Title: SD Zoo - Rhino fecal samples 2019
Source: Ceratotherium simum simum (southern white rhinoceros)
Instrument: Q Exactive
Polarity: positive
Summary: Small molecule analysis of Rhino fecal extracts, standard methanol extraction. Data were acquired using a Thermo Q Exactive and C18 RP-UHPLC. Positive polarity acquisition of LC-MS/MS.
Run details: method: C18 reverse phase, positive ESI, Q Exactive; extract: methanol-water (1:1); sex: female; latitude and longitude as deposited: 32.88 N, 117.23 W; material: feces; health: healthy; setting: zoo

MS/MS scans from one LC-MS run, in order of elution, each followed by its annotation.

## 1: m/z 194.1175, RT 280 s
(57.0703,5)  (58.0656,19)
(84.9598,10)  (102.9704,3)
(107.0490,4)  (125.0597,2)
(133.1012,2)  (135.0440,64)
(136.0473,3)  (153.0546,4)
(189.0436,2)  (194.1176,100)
Peaks explained: 135.0440 C8H7O2+, 58.0656 C3H8N+. The ion is C11H16NO2+.
Ranked candidates for C11H16NO2 [M]+: 0.32 (4-carboxyphenyl)methyl-trimethylazanium, C[N+](C)(C)Cc1ccc(C(=O)O)cc1; 0.05 (3-carboxyphenyl)methyl-trimethylazanium, C[N+](C)(C)Cc1cccc(C(=O)O)c1; 0.63 something else

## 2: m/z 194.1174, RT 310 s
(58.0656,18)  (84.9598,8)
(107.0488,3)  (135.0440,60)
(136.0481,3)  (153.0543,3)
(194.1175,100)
Assigned ions: 135.0440 C8H7O2+, 107.0488 C7H7O+, 58.0656 C3H8N+. The ion is C11H16NO2+.
Ranked candidates for C11H16NO2 [M]+: 0.32 (4-carboxyphenyl)methyl-trimethylazanium, C[N+](C)(C)Cc1ccc(C(=O)O)cc1; 0.05 (3-carboxyphenyl)methyl-trimethylazanium, C[N+](C)(C)Cc1cccc(C(=O)O)c1; 0.63 something else

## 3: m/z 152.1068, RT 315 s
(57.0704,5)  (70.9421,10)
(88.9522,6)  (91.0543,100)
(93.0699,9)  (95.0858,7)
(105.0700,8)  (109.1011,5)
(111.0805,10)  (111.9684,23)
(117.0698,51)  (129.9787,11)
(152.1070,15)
Main product ions: 117.0698 C9H9+, 111.0805 C7H11O+, 105.0700 C8H9+, 95.0858 C7H11+, 93.0699 C7H9+, 91.0543 C7H7+. The ion is C9H14NO+. Class: Benzene and substituted derivatives.

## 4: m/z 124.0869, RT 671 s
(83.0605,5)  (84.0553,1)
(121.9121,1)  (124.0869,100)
Fragment formulas: 84.0553 C3H6N3+, 83.0605 C4H7N2+. The ion is C6H10N3+.

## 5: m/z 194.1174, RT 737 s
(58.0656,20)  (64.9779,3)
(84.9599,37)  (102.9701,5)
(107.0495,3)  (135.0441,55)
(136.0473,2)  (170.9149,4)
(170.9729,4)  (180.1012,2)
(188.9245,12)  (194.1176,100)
Fragments: 135.0441 C8H7O2+, 107.0495 C7H7O+, 58.0656 C3H8N+. The ion is C11H16NO2+.
Ranked candidates for C11H16NO2 [M]+: 0.32 (4-carboxyphenyl)methyl-trimethylazanium, C[N+](C)(C)Cc1ccc(C(=O)O)cc1; 0.05 (3-carboxyphenyl)methyl-trimethylazanium, C[N+](C)(C)Cc1cccc(C(=O)O)c1; 0.63 something else
